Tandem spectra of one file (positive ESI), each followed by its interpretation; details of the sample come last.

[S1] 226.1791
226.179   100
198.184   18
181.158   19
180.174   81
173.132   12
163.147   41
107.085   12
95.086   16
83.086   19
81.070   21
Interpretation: The ion is C13H24NO2+. Confidence 1.00. Observed at 853 s.
Peak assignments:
- 81.070: C6H9+ loss of C7H15NO2
- 83.086: C6H11+ loss of C7H13NO2
- 95.086: C7H11+ loss of C6H13NO2
- 107.085: C8H11+ loss of C5H13NO2
- 163.147: C12H19+ loss of CH5NO2
- 173.132: C13H17+ loss of 2 H2O + NH3
- 180.174: C12H22N+ loss of CH2O2
- 181.158: C12H21O+ loss of CH3NO
- 198.184: C12H24NO+ loss of CO
- 226.179: C13H24NO2+ (precursor)

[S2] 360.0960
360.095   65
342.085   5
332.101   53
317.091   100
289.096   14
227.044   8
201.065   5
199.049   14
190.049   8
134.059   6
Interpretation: The ion is C20H14N3O4+. Class: Indoles and derivatives. Confidence 0.99. Observed at 856 s.
Peak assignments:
- 134.059: C8H8NO+
- 190.049: C10H8NO3+ loss of C10H6N2O
- 199.049: C11H7N2O2+ loss of C9H7NO2
- 201.065: C11H9N2O2+ loss of C9H5NO2
- 227.044: C12H7N2O3+ loss of C8H7NO
- 289.096: C18H13N2O2+ loss of C2HNO2
- 317.091: C19H13N2O3+ loss of HNCO
- 332.101: C19H14N3O3+ loss of CO
- 342.085: C20H12N3O3+ loss of H2O
- 360.095: C20H14N3O4+ (precursor)

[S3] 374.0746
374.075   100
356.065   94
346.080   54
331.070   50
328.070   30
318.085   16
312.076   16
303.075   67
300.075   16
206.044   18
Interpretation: The ion is C20H12N3O5+. Another ion of the same compound would help confirm this. Confidence 0.92. Observed at 857 s.
Peak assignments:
- 300.075: C18H10N3O2+ loss of C2H2O3
- 303.075: C18H11N2O3+ loss of C2HNO2
- 312.076: C19H10N3O2+ loss of CH2O3
- 318.085: C18H12N3O3+ loss of C2O2
- 328.070: C19H10N3O3+ loss of CH2O2
- 331.070: C19H11N2O4+ loss of HNCO
- 346.080: C19H12N3O4+ loss of CO
- 374.075: C20H12N3O5+ (precursor)

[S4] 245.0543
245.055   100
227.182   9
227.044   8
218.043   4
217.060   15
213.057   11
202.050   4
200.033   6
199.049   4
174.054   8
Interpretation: The ion is C12H9N2O4+. Confidence 0.98. Observed at 859 s.
Peak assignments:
- 174.054: C10H8NO2+ loss of C2HNO2
- 199.049: C11H7N2O2+ loss of CH2O2
- 200.033: C11H6NO3+ loss of CH3NO
- 202.050: C11H8NO3+ loss of HNCO
- 217.060: C11H9N2O3+ loss of CO
- 227.044: C12H7N2O3+ loss of H2O
- 245.055: C12H9N2O4+ (precursor)
Candidates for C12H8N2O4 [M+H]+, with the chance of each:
- 6-(5-carboxy-2-pyridinyl)pyridine-3-carboxylic acid, O=C(O)c1ccc(-c2ccc(C(=O)O)cn2)nc1 (0.19)
- 2-(4-carboxy-2-pyridinyl)pyridine-4-carboxylic acid, O=C(O)c1ccnc(-c2cc(C(=O)O)ccn2)c1 (0.11)
- none of these (0.70)

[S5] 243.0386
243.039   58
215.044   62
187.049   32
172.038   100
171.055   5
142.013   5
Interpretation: Tentative composition C12H7N2O4+. Confidence 0.74. Observed at 859 s.
Peak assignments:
- 171.055: C10H7N2O+ loss of C2O3
- 172.038: C10H6NO2+ loss of C2HNO2
- 187.049: C10H7N2O2+ loss of C2O2
- 215.044: C11H7N2O3+ loss of CO
- 243.039: C12H7N2O4+ (precursor)
Candidates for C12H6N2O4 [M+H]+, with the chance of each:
- 3-(3-nitro-4-oxo-1H-quinolin-6-yl)prop-2-ynal, O=CC#Cc1ccc2[nH]cc([N+](=O)[O-])c(=O)c2c1 (0.29)
- 5,10-dihydrophenazine-1,2,3,4-tetrone, O=c1c2c(c(=O)c(=O)c1=O)Nc1ccccc1N2 (0.09)
- 6,8-dioxopyrrolo[3,4-g]quinoline-5-carboxylic acid, O=C1NC(=O)c2c1cc1ncccc1c2C(=O)O (0.08)
- none of these (0.54)

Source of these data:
Organism or sample type: Pseudoalteromonas denitrificans
Instrument: Q Exactive Plus
Preparation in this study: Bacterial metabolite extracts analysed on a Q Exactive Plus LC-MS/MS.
Material: bacterial metabolite extract
Setting: Wadden Sea isolate
Data set: microbeMASST submission MPI Bremen
Tags: Bacteria, Metabolite extract
